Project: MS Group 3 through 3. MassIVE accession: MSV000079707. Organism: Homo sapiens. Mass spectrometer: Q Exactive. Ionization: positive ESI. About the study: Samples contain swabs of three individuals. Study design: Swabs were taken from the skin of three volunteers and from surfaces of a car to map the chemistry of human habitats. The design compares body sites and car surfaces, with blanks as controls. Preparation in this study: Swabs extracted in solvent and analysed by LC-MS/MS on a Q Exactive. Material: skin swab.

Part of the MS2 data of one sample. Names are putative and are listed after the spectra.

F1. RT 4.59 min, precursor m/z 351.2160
# ++++ (50-100%)
351.2148 [C20H31O5+ (precursor)]
# +++ (15-50%)
81.0704 [C6H9+],93.0704 [C7H9+],95.0506,95.0859 [C7H11+],99.0444,99.0809,107.0859 [C8H11+],109.0651 [C7H9O+],109.1015 [C8H13+],111.0809 [C7H11O+],119.0857 [C9H11+],121.1015,123.0821,125.0978,133.1016 [C10H13+],149.0597 [C9H9O2+],163.1118 [C11H15O+ loss of C9H16O4],187.1353
# ++ (4-15%)
79.0556,97.0662,105.0703 [C8H9+],123.1186,135.0811,145.1030,147.1166 [C11H15+],151.1136,333.2112
F2. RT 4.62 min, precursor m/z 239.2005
# ++++ (50-100%)
81.0704 [C6H9+ loss of C9H18O2],95.0860 [C7H11+ loss of C8H16O2],211.2054 [C14H27O+ loss of CO]
# +++ (15-50%)
83.0861 [C6H11+ loss of C9H16O2],97.1016 [C7H13+ loss of C8H14O2],109.1014 [C8H13+ loss of C7H14O2],121.1028,123.1169 [C9H15+ loss of C6H12O2],133.1028,147.1168,203.1794 [C15H23+ loss of 2 H2O],212.2089,221.1897 [C15H25O+ loss of H2O]
# ++ (4-15%)
85.1017 [C6H13+ loss of C9H14O2],91.0556,93.0713,96.0904,105.0338,105.0703 [C8H9+ loss of C7H18O2],107.0859 [C8H11+ loss of C7H16O2],111.1171 [C8H15+ loss of C7H12O2],119.0856 [C9H11+ loss of C6H16O2],123.0806,137.0961 [C9H13O+ loss of C6H14O],137.1324 [C10H17+ loss of C5H10O2],151.1118 [C10H15O+ loss of C5H12O],163.0752,193.1951 [C14H25+ loss of CH2O2]
F3. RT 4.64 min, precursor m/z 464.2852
# ++++ (50-100%)
125.0962,189.1120 [C9H17O4+],227.1275 [C12H19O4+],245.1381 [C12H21O5+],259.1537 [C13H23O5+],429.2481 [C22H37O8+ loss of H2O + NH3]
# +++ (15-50%)
83.0861 [C6H11+],97.1016 [C7H13+],107.0858 [C8H11+],171.1015 [C9H15O3+],203.1275 [C10H19O4+],213.1118 [C11H17O4+],228.1311,430.2509
# ++ (4-15%)
81.0704 [C6H9+],93.0702 [C7H9+],111.0807 [C7H11O+],123.0422,135.0822,139.0752 [C8H11O2+],143.1085,153.0910 [C9H13O2+],157.0880 [C11H11N+•],175.0965 [C8H15O4+],231.1224 [C11H19O5+],246.1414,260.1573,273.1695 [C14H25O5+ loss of C8H17NO4]
F4. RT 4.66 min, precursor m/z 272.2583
# ++++ (50-100%)
254.2477 [C16H32NO+ loss of H2O]
# +++ (15-50%)
255.2509
# ++ (4-15%)
81.0705 [C6H9+ loss of C10H25NO2],83.0861 [C6H11+ loss of C10H23NO2],93.0703 [C7H9+ loss of C9H25NO2],95.0860 [C7H11+ loss of C9H23NO2],97.1016 [C7H13+ loss of C9H21NO2],109.1027,198.1853 [C12H24NO+ loss of C4H10O],224.2371 [C15H30N+ loss of CH4O2],236.2371 [C16H30N+ loss of 2 H2O]
F5. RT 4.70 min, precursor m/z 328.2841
# ++++ (50-100%)
81.0705 [C6H9+],93.0704 [C7H9+],123.1170 [C9H15+],310.2737 [C19H36NO2+ loss of H2O],328.2844 [C19H38NO3+ (precursor)]
# +++ (15-50%)
91.0557,95.0870,97.1027,98.9846,99.0446 [C5H7O2+],107.0860 [C8H11+],109.1015 [C8H13+],111.0808 [C7H11O+],112.0762 [C6H10NO+],121.1029,125.0963,138.1279 [C9H16N+ loss of C10H22O3],265.2158 [C17H29O2+ loss of C2H9NO],292.2632 [C19H34NO+ loss of 2 H2O],293.2114,311.2770
# ++ (4-15%)
83.0861 [C6H11+],113.0976,115.0406,135.1169 [C10H15+ loss of C9H23NO3],155.1089,277.2205,282.2789 [C18H36NO+ loss of CH2O2]
F6. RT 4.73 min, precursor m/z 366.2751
# ++++ (50-100%)
110.0716 [C5H8N3+],156.0768 [C6H10N3O2+]
# +++ (15-50%)
366.2747 [C20H36N3O3+ (precursor)]
# ++ (4-15%)
111.0747,157.0808,320.2697 [C19H34N3O+ loss of CH2O2]
F7. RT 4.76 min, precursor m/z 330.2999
# ++++ (50-100%)
198.1852 [C12H24NO+ loss of C7H16O2],294.2790 [C19H36NO+ loss of 2 H2O]
# +++ (15-50%)
95.0860 [C7H11+],264.2685 [C18H34N+ loss of CH6O3],295.2823
# ++ (4-15%)
79.0548 [C6H7+],81.0705 [C6H9+],83.0862 [C6H11+],93.0704 [C7H9+],97.1016 [C7H13+],99.0807 [C6H11O+],107.0858 [C8H11+],109.1015 [C8H13+],119.0857 [C9H11+],121.1014,123.1170 [C9H15+],125.0963,133.1013 [C10H13+ loss of C9H27NO3],149.0600,151.1117 [C10H15O+ loss of C9H25NO2],189.1123,274.2530,276.2680 [C19H34N+ loss of 3 H2O],277.2164,292.2632,312.2882
F8. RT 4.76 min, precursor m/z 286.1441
# ++++ (50-100%)
201.0545 [C12H9O3+ loss of C5H11N],240.2319,286.1435 [C17H20NO3+ (precursor)]
# +++ (15-50%)
135.0441 [C8H7O2+ loss of C9H13NO],202.0577,241.2354
# ++ (4-15%)
81.0704 [C6H9+],86.0970 [C5H12N+],95.0860 [C7H11+ loss of C10H9NO3],109.1014 [C8H13+ loss of C9H7NO3],112.0760 [C6H10NO+ loss of C11H10O2],115.0545 [C9H7+ loss of C8H13NO3],117.0548 [C5H9O3+ loss of C12H11N],143.0491 [C10H7O+ loss of C7H13NO2],171.0439 [C11H7O2+ loss of C6H13NO],173.0600 [C11H9O2+ loss of C6H11NO]
F9. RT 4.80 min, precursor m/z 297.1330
# ++++ (50-100%)
133.0648 [C9H9O+ loss of C6H12O5]
# +++ (15-50%)
280.2631
# ++ (4-15%)
134.0682
F10. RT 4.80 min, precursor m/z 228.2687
# ++++ (50-100%)
228.2684 [C15H34N+ (precursor)]
# + (0-4%)
109.1015,212.2369 [C14H30N+ loss of CH4]
F11. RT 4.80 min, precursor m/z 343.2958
# ++++ (50-100%)
240.2319 [C15H30NO+ loss of C4H9NO2]
# +++ (15-50%)
85.0289 [C4H5O2+],241.2352
# ++ (4-15%)
81.0705 [C6H9+],83.0860 [C6H11+],93.0703 [C7H9+],95.0859 [C7H11+],97.1015 [C7H13+],107.0858 [C8H11+],109.1015 [C8H13+],117.0548 [C5H9O3+],121.1013,135.1168 [C10H15+],139.1117 [C9H15O+],183.1743 [C12H23O+ loss of C7H16N2O2],191.1793,209.1898 [C14H25O+ loss of C5H14N2O2],227.2000 [C14H27O2+ loss of C5H12N2O]
F12. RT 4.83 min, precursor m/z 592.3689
# ++++ (50-100%)
97.1016 [C7H13+],125.0963,189.1121 [C9H17O4+],227.1276 [C12H19O4+],387.2375 [C20H35O7+]
# +++ (15-50%)
83.0862 [C6H11+],107.0859 [C8H11+],171.1017 [C9H15O3+],228.1311,245.1383 [C12H21O5+],369.2268 [C20H33O6+],415.2325 [C21H35O8+ loss of C8H19NO3],539.3212 [C29H47O9+ loss of 2 H2O + NH3],557.3317 [C29H49O10+ loss of H2O + NH3]
# ++ (4-15%)
81.0706 [C6H9+],93.0704 [C7H9+],109.1015 [C8H13+],126.0995,135.0804,143.1067 [C8H15O2+],153.0910 [C9H13O2+],190.1156,370.2299,388.2411,397.2219,416.2350,540.3253,558.3362
F13. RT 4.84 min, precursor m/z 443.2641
# ++++ (50-100%)
97.1016 [C7H13+],125.0963
# +++ (15-50%)
83.0861 [C6H11+],107.0859 [C8H11+],135.0805,153.0910 [C9H13O2+],189.1121 [C9H17O4+],217.1433 [C11H21O4+],227.1276 [C12H19O4+],443.2645 [C23H39O8+ (precursor)]
# ++ (4-15%)
79.0548 [C6H7+],81.0705 [C6H9+],83.0496 [C5H7O+],85.0653 [C5H9O+],93.0704 [C7H9+],95.0859 [C7H11+],98.1049,99.0445 [C5H7O2+],109.0653 [C7H9O+],109.1015 [C8H13+],111.0809 [C7H11O+],121.1014,126.0994,133.1012 [C10H13+],143.1067 [C8H15O2+],171.1019 [C9H15O3+],171.1378 [C10H19O2+],340.3202
F14. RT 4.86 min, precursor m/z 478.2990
# ++++ (50-100%)
97.1016 [C7H13+],125.0962,189.1120 [C9H17O4+],227.1276 [C12H19O4+],245.1382 [C12H21O5+],273.1693 [C14H25O5+],443.2635 [C23H39O8+ loss of H2O + NH3]
# +++ (15-50%)
107.0859 [C8H11+],135.0805,153.0909 [C9H13O2+],171.1016 [C9H15O3+],217.1433 [C11H21O4+],246.1414,444.2672
# ++ (4-15%)
79.0549 [C6H7+],81.0704 [C6H9+],83.0861 [C6H11+],93.0704 [C7H9+],95.0859 [C7H11+],109.1014 [C8H13+],126.0996,143.1066 [C8H15O2+],171.1377 [C10H19O2+],190.1154,228.1310,274.1726,397.2224 [C21H33O7+ loss of C2H11NO2],447.3456
F15. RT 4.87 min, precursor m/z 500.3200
# ++++ (50-100%)
240.2320 [C15H30NO+]
# +++ (15-50%)
81.0704 [C6H9+],93.0705 [C7H9+],95.0860 [C7H11+],99.0445 [C5H7O2+],107.0871,109.1015 [C8H13+],119.0860 [C9H11+],123.0807,125.0964,133.1030,149.0962 [C10H13O+],151.1139,153.0931,165.0912 [C10H13O2+],167.1090,183.1018 [C10H15O3+],195.1015 [C11H15O3+],277.1802 [C17H25O3+],295.1898 [C17H27O4+]
# ++ (4-15%)
97.0653 [C6H9O+],105.0704 [C8H9+],109.0664,111.0820,121.1029,135.0822,145.1031,213.1152 [C14H15NO+•]
F16. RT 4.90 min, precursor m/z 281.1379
# ++++ (50-100%)
107.0859 [C8H11+ loss of C7H10O5],135.0805
# ++ (4-15%)
81.0341 [C5H5O+],81.0704 [C6H9+],83.0497 [C5H7O+ loss of C10H14O4],85.0298,91.0396 [C3H7O3+ loss of C12H14O2],93.0714,95.0860 [C7H11+ loss of C8H10O5],99.0445 [C5H7O2+ loss of C10H14O3],105.0704 [C8H9+ loss of C7H12O5],108.0896,109.0652 [C7H9O+ loss of C8H12O4],109.1028,111.0444 [C6H7O2+ loss of C9H14O3],119.0858 [C9H11+ loss of C6H10O5],121.1014,129.0548 [C6H9O3+ loss of C9H12O2],133.1030,135.1184,136.0856,147.0670,263.2004
F17. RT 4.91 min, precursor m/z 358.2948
# ++++ (50-100%)
85.0289 [C4H5O2+]
# +++ (15-50%)
358.2948 [C20H40NO4+ (precursor)]
# ++ (4-15%)
86.0322,299.2213 [C17H31O4+ loss of C3H9N]
F18. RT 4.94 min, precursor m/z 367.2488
# ++++ (50-100%)
81.0705 [C6H9+],95.0860 [C7H11+],97.1016 [C7H13+],107.0859 [C8H11+],109.1015 [C8H13+],125.0961,151.1117 [C10H15O+],189.1119,275.2002 [C18H27O2+ loss of C3H8O3],293.2109 [C18H29O3+ loss of C3H6O2],367.2534
# +++ (15-50%)
79.0549 [C6H7+],83.0860 [C6H11+],93.0703 [C7H9+],95.0497 [C6H7O+],99.0445,99.0819,105.0702 [C8H9+],119.0857 [C9H11+],121.1013,123.0806,133.1012 [C10H13+],135.0805,149.0963 [C10H13O+],153.0909 [C9H13O2+],163.1118 [C11H15O+],177.1275 [C12H17O+ loss of C9H18O4],294.2144
F19. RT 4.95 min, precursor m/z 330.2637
# ++++ (50-100%)
81.0704 [C6H9+],93.0703 [C7H9+],95.0860 [C7H11+],109.1015 [C8H13+],268.2632 [C17H34NO+ loss of CH2O3],277.2160 [C18H29O2+ loss of 2 H2O + NH3]
# +++ (15-50%)
79.0548 [C6H7+],83.0861 [C6H11+],91.0547 [C7H7+],97.1015 [C7H13+],105.0706 [C8H9+],107.0858 [C8H11+],111.0807 [C7H11O+],119.0857 [C9H11+],121.1013,123.1169 [C9H15+],125.0962,133.1012 [C10H13+ loss of C8H23NO4],135.1168 [C10H15+ loss of C8H21NO4],139.1117 [C9H15O+ loss of C9H21NO3],147.1169 [C11H15+ loss of C7H21NO4],149.1326 [C11H17+ loss of C7H19NO4],155.1066 [C9H15O2+ loss of C9H21NO2],173.1174 [C9H17O3+ loss of C9H19NO],195.1378,198.1853 [C12H24NO+ loss of C6H12O3],269.2666,295.2267 [C18H31O3+ loss of H2O + NH3]
F20. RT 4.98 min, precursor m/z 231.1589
# ++++ (50-100%)
97.1016 [C7H13+ loss of C5H10O4],125.0962
# +++ (15-50%)
83.0861 [C6H11+ loss of C6H12O4],107.0858 [C8H11+ loss of C4H12O4],135.0804,153.0909 [C9H13O2+ loss of C3H10O2],203.1277,217.1433
# ++ (4-15%)
79.0548 [C6H7+ loss of C6H16O4],81.0705 [C6H9+ loss of C6H14O4],93.0704 [C7H9+ loss of C5H14O4],98.1049,111.0806 [C7H11O+ loss of C5H12O3],126.0996,157.1222,171.1016 [C9H15O3+ loss of C3H8O],171.1381,204.1310,218.1469
F21. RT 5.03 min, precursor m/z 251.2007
# ++++ (50-100%)
81.0705 [C6H9+ loss of C10H18O2],95.0860 [C7H11+ loss of C9H16O2],109.1015 [C8H13+ loss of C8H14O2],121.1014,217.1952
# +++ (15-50%)
79.0549 [C6H7+ loss of C10H20O2],83.0861 [C6H11+ loss of C10H16O2],85.0654 [C5H9O+ loss of C11H18O],93.0703 [C7H9+ loss of C9H18O2],97.1017 [C7H13+ loss of C9H14O2],105.0703 [C8H9+ loss of C8H18O2],107.0858 [C8H11+ loss of C8H16O2],111.0820,111.1184,119.0859 [C9H11+ loss of C7H16O2],123.1170 [C9H15+ loss of C7H12O2],133.1012 [C10H13+ loss of C6H14O2],135.1169 [C10H15+ loss of C6H12O2],137.0961 [C9H13O+ loss of C7H14O],137.1327 [C10H17+ loss of C6H10O2],147.1168 [C11H15+ loss of C5H12O2],149.0961 [C10H13O+ loss of C6H14O],149.1326 [C11H17+ loss of C5H10O2],151.1117 [C10H15O+ loss of C6H12O],161.1325 [C12H17+ loss of C4H10O2],197.1173,235.2094,251.2007 [C16H27O2+ (precursor)]
F22. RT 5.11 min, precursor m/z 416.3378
# ++++ (50-100%)
85.0290 [C4H5O2+],416.3368 [C23H46NO5+ (precursor)]
# +++ (15-50%)
142.1226 [C8H16NO+],160.1332 [C8H18NO2+]
# ++ (4-15%)
81.0704 [C6H9+],83.0861 [C6H11+],84.0813 [C5H10N+],86.0322,93.0704 [C7H9+],95.0860 [C7H11+],97.1015 [C7H13+],102.0917 [C5H12NO+],103.0392 [C4H7O3+],107.0859 [C8H11+],109.1014 [C8H13+],119.0858 [C9H11+],120.0892,121.1013,125.0963,144.1019 [C7H14NO2+],145.0497 [C6H9O4+],189.1121 [C9H17O4+],218.1748 [C11H24NO3+ loss of C12H22O2],227.1275 [C12H19O4+ loss of C11H27NO],241.2162 [C15H29O2+ loss of C8H17NO3],400.3417

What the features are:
F1 (351.2160): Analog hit: FA 18:3;O2 | [M+H-H2O]+ | delta +58.0055 | +C2H2O2. That gives C20H31O5+. The scaffold is a hypothesis.
F2 (239.2005): Ion formula C15H27O2+; adduct and structure open.
F3 (464.2852): C22H42NO9+; most likely C22H38O9 as [M+NH4]+. No structure assigned.
Candidates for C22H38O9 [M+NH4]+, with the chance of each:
  COC(=O)CCCCCCCC(=O)OCC(O)COC(=O)CCCCCCCC(=O)O (in silico): 5%
  COC(=O)CCCCCCCC(=O)OC(CO)COC(=O)CCCCCCCC(=O)O (in silico): 4%
  COC(=O)CCCCCCCC(=O)OCC(CO)OC(=O)CCCCCCCC(=O)O (in silico): 4%
  not listed: 87%
F4 (272.2583): C16H34NO2+; most likely C16H33NO2 as [M+H]+. No structure assigned. Confidence 0.96.
F5 (328.2841): Ion formula C19H38NO3+; adduct and structure open. Confidence 0.99.
F6 (366.2751): C20H36N3O3+; most likely C20H35N3O3 as [M+H]+. No structure assigned. Class: Carboxylic acids and derivatives.
Candidates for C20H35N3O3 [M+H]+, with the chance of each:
  C14:0 N-Acyl Histidine, CCCCCCCCCCCCCC(=O)NC(Cc1cnc[nH]1)C(=O)O: 14%
  not listed: 86%
F7 (330.2999): C19H40NO3+; most likely C19H39NO3 as [M+H]+. No structure assigned. Confidence 0.89.
Candidates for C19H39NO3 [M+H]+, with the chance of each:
  Penaresidin A, CCC(C)C(O)CCCCCCCCCCC1NC(CO)C1O: 5%
  CCC(C)CC(O)CCCCCCCCCC1NC(CO)C1O: 3%
  not listed: 92%
F8 (286.1441): Ion formula C17H20NO3+; adduct and structure open. Class: Benzodioxoles. Confidence 1.00.
F9 (297.1330): Ion formula C15H21O6+; adduct and structure open.
F10 (228.2687): Ion formula C15H34N+; adduct and structure open. Class: Organonitrogen compounds. Confidence 0.99.
F11 (343.2958): Ion formula C19H39N2O3+; adduct and structure open.
F12 (592.3689): C29H54NO11+; most likely C29H50O11 as [M+NH4]+. No structure assigned.
F13 (443.2641): Ion formula C23H39O8+; adduct and structure open. Confidence 0.94.
F14 (478.2990): C23H44NO9+; most likely C23H40O9 as [M+NH4]+. No structure assigned.
Candidates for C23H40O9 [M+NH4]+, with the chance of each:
  CCOC(=O)CCCCCCCC(=O)OCC(O)COC(=O)CCCCCCCC(=O)O (in silico): 8%
  CCOC(=O)CCCCCCCC(=O)OCC(CO)OC(=O)CCCCCCCC(=O)O (in silico): 6%
  CCOC(=O)CCCCCCCC(=O)OC(CO)COC(=O)CCCCCCCC(=O)O (in silico): 3%
  not listed: 83%
F15 (500.3200): Ion formula C26H46NO8+; adduct and structure open.
F16 (281.1379): Ion formula C15H21O5+; adduct and structure open. Confidence 0.99.
Candidates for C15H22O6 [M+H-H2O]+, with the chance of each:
  Cc1ccc(C2OC(CO)C(O)C(C(O)CO)O2)cc1C: 9%
  Cc1ccc(C2OCC(O)C(C(O)C(O)CO)O2)c(C)c1: 5%
  not listed: 86%
F17 (358.2948): Lipid: CAR 13:0 (C20H39NO4, [M+H]+).
F18 (367.2488): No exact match. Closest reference: FA 18:2;O3 ([M+H-H2O]+ 311.2217), shifted by +56.0262 (+C3H4O). Ion formula C21H35O5+. The scaffold is a hypothesis.
F19 (330.2637): Ion formula C18H36NO4+; adduct and structure open. Confidence 1.00.
F20 (231.1589): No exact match. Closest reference: Azelaic acid, O=C(O)CCCCCCCC(=O)O ([M+H]+ 189.1121), shifted by +42.0470 (+C3H6). Ion C12H23O4+, neutral C12H22O4. Treat the relationship as a lead only.
F21 (251.2007): Ion formula C16H27O2+; adduct and structure open. Confidence 1.00.
F22 (416.3378): Lipid: CAR 16:0;O (C23H45NO5, [M+H]+).
